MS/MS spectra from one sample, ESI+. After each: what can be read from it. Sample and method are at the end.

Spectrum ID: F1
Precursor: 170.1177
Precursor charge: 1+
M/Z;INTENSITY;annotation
55.055;1.4;
57.071;1.3;
60.081;9.8;C3H10N+
67.055;1.3;
82.066;2.9;
83.050;3.3;
85.065;3.3;
86.061;13.2;C4H8NO+
92.050;1.9;
93.058;2.3;
100.076;1.2;
110.060;2.9;
111.044;4.3;C6H7O2+
114.092;3.0;
124.076;1.2;
124.112;7.2;C8H14N+
128.071;3.0;
128.107;2.3;
128.951;2.6;
142.123;100.0;C8H16NO+
146.961;2.2;
152.107;4.4;C9H14NO+
170.118;13.7;C9H16NO2+ (precursor)
Interpretation: Ion formula C9H16NO2+; adduct and structure open. Likely class: Fatty Acyls. Elutes at 162 s.

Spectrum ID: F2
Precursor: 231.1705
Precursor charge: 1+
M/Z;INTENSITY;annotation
57.071;18.2;C4H9+
69.071;2.8;
84.081;33.3;C5H10N+
85.065;64.2;C5H9O+
102.092;53.8;C5H12NO+
105.070;2.3;
112.076;8.2;C6H10NO+
114.092;3.1;
118.042;4.7;
129.103;5.8;C6H13N2O+
130.086;80.8;C6H12NO2+
131.085;3.1;
143.085;4.5;
147.113;100.0;C6H15N2O2+
157.101;6.6;
159.081;3.4;
159.117;2.5;
171.117;2.3;
185.060;2.5;
185.097;5.9;
185.133;3.4;
186.149;40.4;C10H20NO2+
189.091;2.7;
203.106;3.0;
213.089;2.6;
214.099;3.3;
222.116;2.4;
231.172;14.6;C11H23N2O3+ (precursor)
Interpretation: Ion C11H23N2O3+, likely [M+H]+ of C11H22N2O3; structure open. Elutes at 163 s.

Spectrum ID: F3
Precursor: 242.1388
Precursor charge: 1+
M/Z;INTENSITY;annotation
55.055;8.2;C4H7+
58.066;27.4;C3H8N+
69.070;10.8;C5H9+
83.049;4.3;C5H7O+
83.086;12.5;C6H11+
84.045;43.8;C4H6NO+
85.101;11.8;C6H13+
86.060;5.5;C4H8NO+
97.065;5.4;C6H9O+
100.076;83.4;C5H10NO+
102.055;27.7;C4H8NO2+
112.076;7.3;C6H10NO+
114.092;27.6;C6H12NO+
115.075;15.1;C6H11O2+
126.055;9.1;C6H8NO2+
129.091;11.3;C7H13O2+
156.102;10.9;C8H14NO2+
164.107;22.4;
170.148;4.0;
182.080;6.8;
182.118;80.3;C10H16NO2+
192.102;27.8;C11H14NO2+
196.099;5.7;
196.133;100.0;C11H18NO2+
210.113;43.1;C11H16NO3+
214.144;13.4;C11H20NO3+
224.128;6.8;C12H18NO3+
242.137;19.3;C12H20NO4+ (precursor)
Interpretation: Ion formula C12H20NO4+; adduct and structure open. Elutes at 164 s.

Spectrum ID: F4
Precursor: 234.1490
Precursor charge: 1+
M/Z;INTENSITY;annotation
73.029;0.7;C3H5O2+
107.086;0.8;C8H11+
114.091;1.7;C6H12NO+
146.096;0.7;
173.120;1.1;C12H15N+•
188.071;0.9;
188.107;1.8;C12H14NO+
188.143;3.2;C13H18N+
190.086;5.5;C11H12NO2+
202.123;1.5;C13H16NO+
205.111;1.1;C12H15NO2+•
206.118;1.7;C12H16NO2+
206.153;0.7;
216.103;1.5;
216.138;1.6;
234.149;100.0;C14H20NO2+ (precursor)
Interpretation: Ion formula C14H20NO2+; adduct and structure open. Elutes at 167 s.

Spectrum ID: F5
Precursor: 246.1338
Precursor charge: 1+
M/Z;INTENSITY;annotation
55.055;2.8;
59.050;3.7;
83.050;3.4;
86.061;100.0;C4H8NO+
100.076;2.8;
101.060;38.2;C5H9O2+
111.045;9.1;C6H7O2+
114.092;1.2;
118.087;6.4;C5H12NO2+
129.055;3.4;
150.092;42.8;C9H12NO+
152.107;10.3;C9H14NO+
168.102;3.4;
178.086;56.2;C10H12NO2+
196.097;10.7;C10H14NO3+
200.128;13.1;C10H18NO3+
228.123;9.7;C11H18NO4+
Interpretation: Ion C11H20NO5+, likely [M+H]+ of C11H19NO5; structure open. Likely class: Carboxylic acids and derivatives. Elutes at 168 s.
Candidates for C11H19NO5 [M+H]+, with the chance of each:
6-[(4-methoxy-4-oxobutyl)amino]-6-oxohexanoic acid, COC(=O)CCCNC(=O)CCCCC(=O)O 17%
other 83%

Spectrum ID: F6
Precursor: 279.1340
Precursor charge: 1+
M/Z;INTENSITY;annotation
86.061;31.9;C4H8NO+
87.045;6.1;C4H7O2+
96.081;10.5;C6H10N+
104.071;4.8;C4H10NO2+
105.070;5.2;C8H9+
114.092;42.5;C6H12NO+
119.086;4.6;C9H11+
124.076;6.9;C7H10NO+
145.101;6.0;C11H13+
147.081;5.1;C10H11O+
159.080;5.6;C11H11O+
161.096;7.0;C11H13O+
163.076;4.3;C10H11O2+
173.096;6.9;C12H13O+
187.076;6.7;C12H11O2+
187.112;6.5;C13H15O+
189.091;5.7;C12H13O2+
209.165;9.3;
215.070;4.2;C13H11O3+
215.107;4.8;
217.942;9.1;
233.128;10.8;
234.113;5.9;C13H16NO3+
244.096;5.5;
247.144;4.4;
251.141;5.7;C13H19N2O3+
261.124;71.5;C14H17N2O3+
279.135;100.0;C14H19N2O4+ (precursor)
Interpretation: Ion formula C14H19N2O4+; adduct and structure open. Elutes at 171 s.

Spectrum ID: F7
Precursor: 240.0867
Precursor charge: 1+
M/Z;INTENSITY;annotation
60.062;1.3;
84.081;2.7;
96.082;1.6;
98.895;1.5;
112.076;4.0;
122.060;1.6;
123.080;1.5;
124.075;1.7;
128.107;1.5;
134.060;18.0;C8H8NO+
152.106;1.6;
162.055;11.6;C9H8NO2+
178.086;3.2;
180.066;11.5;C9H10NO3+
180.102;1.9;
190.049;3.6;
194.081;4.7;
194.117;4.1;
208.060;100.0;C10H10NO4+
222.075;14.4;
222.111;2.1;
240.086;46.1;C11H14NO5+ (precursor)
Interpretation: Ion C11H14NO5+, likely [M+H]+ of C11H13NO5; structure open. Elutes at 173 s.

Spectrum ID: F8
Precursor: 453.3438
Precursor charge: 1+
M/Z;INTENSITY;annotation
69.034;3.7;
69.071;6.2;C5H9+
74.097;13.7;C4H12N+
79.055;3.7;
96.081;31.9;C6H10N+
97.065;4.3;C6H9O+
97.084;4.2;
113.108;9.9;C6H13N2+
114.092;100.0;C6H12NO+
115.095;15.5;
131.118;3.8;
139.039;3.8;
187.075;3.2;
209.165;37.6;C12H21N2O+
213.092;3.4;
215.109;3.1;
218.868;10.0;
226.192;7.7;C12H24N3O+
227.175;15.8;
228.158;11.0;
228.179;8.3;
239.108;3.1;
255.103;3.5;
283.097;5.0;
322.249;22.0;
339.278;3.3;
340.264;5.5;C23H34NO+
435.333;6.0;C24H43N4O3+
Interpretation: Ion formula C24H45N4O4+; adduct and structure open. Likely class: Lactams. Elutes at 178 s.

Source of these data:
Source given for the study: environmental samples
Acquired on: Q Exactive HF
Preparation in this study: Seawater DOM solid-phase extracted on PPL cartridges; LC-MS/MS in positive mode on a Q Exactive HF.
Sample metadata: extract: PPL solid-phase extraction; method: LC-MS/MS positive mode, Q Exactive HF; material: seawater dissolved organic matter; setting: ocean cast 12
Data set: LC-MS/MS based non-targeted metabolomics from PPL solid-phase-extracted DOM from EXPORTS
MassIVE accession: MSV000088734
